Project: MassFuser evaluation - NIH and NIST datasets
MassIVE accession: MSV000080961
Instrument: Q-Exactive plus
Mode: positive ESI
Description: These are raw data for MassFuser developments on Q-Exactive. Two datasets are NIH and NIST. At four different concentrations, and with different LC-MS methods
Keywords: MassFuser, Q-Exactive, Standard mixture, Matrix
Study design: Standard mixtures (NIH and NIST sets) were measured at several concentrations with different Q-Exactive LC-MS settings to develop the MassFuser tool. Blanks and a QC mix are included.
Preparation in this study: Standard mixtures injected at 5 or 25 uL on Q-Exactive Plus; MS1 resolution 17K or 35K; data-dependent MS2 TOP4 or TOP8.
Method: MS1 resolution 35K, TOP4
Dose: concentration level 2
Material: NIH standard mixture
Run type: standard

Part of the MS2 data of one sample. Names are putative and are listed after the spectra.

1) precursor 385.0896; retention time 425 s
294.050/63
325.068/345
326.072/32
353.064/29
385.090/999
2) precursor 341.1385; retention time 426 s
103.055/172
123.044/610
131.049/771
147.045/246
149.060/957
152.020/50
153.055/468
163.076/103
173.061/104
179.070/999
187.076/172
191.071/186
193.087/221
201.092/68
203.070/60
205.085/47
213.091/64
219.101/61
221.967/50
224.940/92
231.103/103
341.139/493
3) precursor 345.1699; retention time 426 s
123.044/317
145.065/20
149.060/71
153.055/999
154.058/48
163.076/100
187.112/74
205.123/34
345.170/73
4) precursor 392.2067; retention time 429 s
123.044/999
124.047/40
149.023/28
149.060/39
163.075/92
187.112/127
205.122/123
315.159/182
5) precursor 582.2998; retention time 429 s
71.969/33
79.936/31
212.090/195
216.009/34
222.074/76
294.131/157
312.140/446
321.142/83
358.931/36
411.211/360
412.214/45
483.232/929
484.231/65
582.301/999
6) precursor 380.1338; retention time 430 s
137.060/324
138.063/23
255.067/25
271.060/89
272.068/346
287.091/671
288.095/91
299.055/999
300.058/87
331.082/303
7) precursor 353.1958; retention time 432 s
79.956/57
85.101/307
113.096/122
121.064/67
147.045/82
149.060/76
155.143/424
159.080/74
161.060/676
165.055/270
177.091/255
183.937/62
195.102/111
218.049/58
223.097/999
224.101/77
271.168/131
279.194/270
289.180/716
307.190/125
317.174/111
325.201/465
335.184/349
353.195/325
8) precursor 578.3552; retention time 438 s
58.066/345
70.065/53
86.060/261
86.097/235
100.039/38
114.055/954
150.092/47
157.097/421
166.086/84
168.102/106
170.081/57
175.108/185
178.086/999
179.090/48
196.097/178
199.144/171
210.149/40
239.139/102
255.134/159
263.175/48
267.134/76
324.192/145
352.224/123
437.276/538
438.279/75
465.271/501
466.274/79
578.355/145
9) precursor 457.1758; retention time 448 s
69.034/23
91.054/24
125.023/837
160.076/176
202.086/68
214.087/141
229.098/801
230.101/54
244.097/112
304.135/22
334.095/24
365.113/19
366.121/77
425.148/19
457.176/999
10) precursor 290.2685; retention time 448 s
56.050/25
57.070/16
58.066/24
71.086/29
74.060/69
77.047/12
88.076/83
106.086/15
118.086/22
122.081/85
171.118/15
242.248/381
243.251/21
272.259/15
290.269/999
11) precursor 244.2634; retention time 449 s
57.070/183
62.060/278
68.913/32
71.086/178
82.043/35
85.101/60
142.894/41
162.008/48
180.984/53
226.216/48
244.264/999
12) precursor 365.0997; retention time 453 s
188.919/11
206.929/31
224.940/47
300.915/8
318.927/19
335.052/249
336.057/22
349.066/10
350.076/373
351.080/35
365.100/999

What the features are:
1 (385.0896): C18H18O8, seen as [M+Na]+. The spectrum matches methyl asterrate, COC(=O)c1cc(O)cc(OC)c1Oc1cc(C)cc(O)c1C(=O)OC (MSI level 2). Belongs to Benzenoids > Benzene and substituted derivatives.
Peak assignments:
  294.050 C15H11NaO5+•
  325.068 C16H14NaO6+ (C2H4O2 lost)
  353.064 C17H14NaO7+ (CH4O lost)
  385.090 C18H18NaO8+ (precursor)
2 (341.1385): Ion formula C20H21O5+; adduct and structure open.
Chance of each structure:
  COc1cc(CCC(=O)C=CCCc2ccc(O)c(O)c2)cc(O)c1O as [M+H-H2O]+, p=18%
  COc1cc(C2CC(O)CC(CCc3ccc(O)c(O)c3)O2)cc(O)c1O as [M+H-2H2O]+, p=4%
  none of these, p=78%
Peak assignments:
  103.055 C8H7+
  123.044 C7H7O2+
  131.049 C9H7O+
  147.045 C9H7O2+ (C11H14O3 lost)
  149.060 C9H9O2+ (C11H12O3 lost)
  153.055 C8H9O3+ (C12H12O2 lost)
  163.076 C10H11O2+ (C10H10O3 lost)
  179.070 C10H11O3+ (C10H10O2 lost)
  187.076 C12H11O2+ (C8H10O3 lost)
  191.071 C11H11O3+ (C9H10O2 lost)
  193.087 C11H13O3+ (C9H8O2 lost)
  201.092 C13H13O2+ (C7H8O3 lost)
  203.070 C12H11O3+ (C8H10O2 lost)
  205.085 C12H13O3+ (C8H8O2 lost)
  213.091 C14H13O2+ (C6H8O3 lost)
  219.101 C13H15O3+ (C7H6O2 lost)
  231.103 C14H15O3+ (C6H6O2 lost)
  341.139 C20H21O5+ (precursor)
3 (345.1699): Ion formula C20H25O5+; adduct and structure open.
Peak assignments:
  123.044 C7H7O2+
  149.060 C9H9O2+ (C11H16O3 lost)
  153.055 C8H9O3+ (C12H16O2 lost)
  163.076 C10H11O2+ (C10H14O3 lost)
  187.112 C13H15O+ (C7H10O4 lost)
  345.170 C20H25O5+ (precursor)
4 (392.2067): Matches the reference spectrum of 1,7-bis(3,4-dihydroxyphenyl)heptan-3-yl acetate. Formula C21H26O6, ion [M+NH4]+, structure CC(=O)OC(CCCCc1ccc(O)c(O)c1)CCc1ccc(O)c(O)c1. A positional isomer or stereoisomer could give the same spectrum. Class: Phenylpropanoids and polyketides > Diarylheptanoids.
Peak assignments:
  123.044 C7H7O2+
  149.060 C9H9O2+
  163.075 C10H11O2+
  187.112 C13H15O+
  205.122 C13H17O2+ (C8H13NO4 lost)
  315.159 C19H23O4+ (C2H7NO2 lost)
5 (582.2998): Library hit: CC(O)C(=O)NC(C(=O)OC(C(=O)NC(C(=O)OC(C)C(=O)NC(C(=O)O)C(C)C)C(C)C)C(C)C)C(C)C; C26H45N3O10; [M+Na]+. Stereochemistry is not determined. Class: Peptidomimetics.
Peak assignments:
  212.090 C8H15NNaO4+
  222.074 C9H13NNaO4+
  294.131 C13H21NNaO5+
  312.140 C10H22N3O8+
  321.142 C14H22N2NaO5+
  411.211 C18H32N2NaO7+ (C8H13NO3 lost)
  483.232 C21H36N2NaO9+ (C5H9NO lost)
  582.301 C26H45N3NaO10+ (precursor)
6 (380.1338): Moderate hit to methyl asterrate, COC(=O)c1cc(O)cc(OC)c1Oc1cc(C)cc(O)c1C(=O)OC; C18H18O8 as [M+NH4]+. The formula is firmer than the structure. Class: Benzenoids / Benzene and substituted derivatives.
Peak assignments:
  271.060 C15H11O5+ (C3H11NO3 lost)
  272.068 C15H12O5+•
  287.091 C16H15O5+ (C2H7NO3 lost)
  299.055 C16H11O6+ (C2H11NO2 lost)
  331.082 C17H15O7+ (CH7NO lost)
7 (353.1958): Ion formula C19H29O6+; adduct and structure open.
Peak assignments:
  85.101 C6H13+
  113.096 C7H13O+
  121.064 C8H9O+
  147.045 C9H7O2+
  149.060 C9H9O2+
  155.143 C10H19O+ (C9H10O5 lost)
  159.080 C11H11O+ (C8H18O5 lost)
  161.060 C10H9O2+ (C9H20O4 lost)
  165.055 C9H9O3+ (C10H20O3 lost)
  177.091 C11H13O2+ (C8H16O4 lost)
  195.102 C11H15O3+ (C8H14O3 lost)
  223.097 C12H15O4+ (C7H14O2 lost)
  279.194 C17H27O3+ (C2H2O3 lost)
  289.180 C18H25O3+ (CH2O2 + H2O lost)
  307.190 C18H27O4+ (CH2O2 lost)
  317.174 C19H25O4+ (2 H2O lost)
  325.201 C18H29O5+ (CO lost)
  335.184 C19H27O5+ (H2O lost)
  353.195 C19H29O6+ (precursor)
8 (578.3552): Level 2: destruxin A | C29H47N5O7 | [M+H]+ | C=CCC1OC(=O)CCNC(=O)C(C)N(C)C(=O)C(C(C)C)N(C)C(=O)C(C(C)CC)NC(=O)C2CCCN2C1=O Stereochemistry is not determined. Belongs to Organic acids and derivatives > Peptidomimetics.
Peak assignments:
  58.066 C3H8N+
  70.065 C4H8N+
  86.060 C4H8NO+
  86.097 C5H12N+
  100.039 C4H6NO2+
  114.055 C5H8NO2+
  150.092 C9H12NO+
  157.097 C7H13N2O2+
  166.086 C9H12NO2+
  168.102 C9H14NO2+
  170.081 C8H12NO3+
  175.108 C7H15N2O3+
  178.086 C10H12NO2+
  196.097 C10H14NO3+
  199.144 C10H19N2O2+
  210.149 C12H20NO2+
  239.139 C12H19N2O3+
  255.134 C12H19N2O4+
  263.175 C15H23N2O2+
  267.134 C13H19N2O4+
  324.192 C16H26N3O4+
  352.224 C18H30N3O4+
  437.276 C22H37N4O5+ (C7H11NO2 lost)
  465.271 C23H37N4O6+ (C6H11NO lost)
  578.355 C29H48N5O7+ (precursor)
9 (457.1758): Likely formula C27H24N2O5 ([M+H]+, ion C27H25N2O5+). Likely class: Kavalactones.
Chance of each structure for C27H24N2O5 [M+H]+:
  Aspernigrin B, COc1cc(C(Cc2ccccc2)n2cc(C(N)=O)c(=O)cc2Cc2ccccc2)oc(=O)c1, p=70%
  none of these, p=30%
Peak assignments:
  125.023 C6H5O3+
  160.076 C10H10NO+
  202.086 C12H12NO2+
  214.087 C13H12NO2+
  229.098 C13H13N2O2+
  244.097 C14H14NO3+
  457.176 C27H25N2O5+ (precursor)
10 (290.2685): Likely formula C16H35NO3 ([M+H]+, ion C16H36NO3+). Likely class: Organonitrogen compounds.
Chance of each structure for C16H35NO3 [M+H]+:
  N,N-bis(2-hydroxyethyl)dodecan-1-amine oxide, CCCCCCCCCCCC[N+]([O-])(CCO)CCO, p=49%
  none of these, p=51%
Peak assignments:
  56.050 C3H6N+
  57.070 C4H9+
  58.066 C3H8N+
  71.086 C5H11+
  74.060 C3H8NO+
  88.076 C4H10NO+
  118.086 C5H12NO2+ (C11H24O lost)
  122.081 C4H12NO3+ (C12H24 lost)
  242.248 C15H32NO+ (CH4O2 lost)
  290.269 C16H36NO3+ (precursor)
11 (244.2634): Likely formula C15H33NO ([M+H]+, ion C15H34NO+).
Chance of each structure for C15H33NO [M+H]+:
  2-(tridecan-2-ylamino)ethanol, CCCCCCCCCCCC(C)NCCO, p=15%
  none of these, p=85%
Peak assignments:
  57.070 C4H9+ (C11H25NO lost)
  62.060 C2H8NO+ (C13H26 lost)
  71.086 C5H11+ (C10H23NO lost)
  85.101 C6H13+ (C9H21NO lost)
  244.264 C15H34NO+ (precursor)
12 (365.0997): Ion formula C19H18NaO6+; adduct and structure open. Another ion of the same compound would help confirm this.
Peak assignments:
  335.052 C17H12NaO6+ (C2H6 lost)
  350.076 C18H15NaO6+•
  365.100 C19H18NaO6+ (precursor)
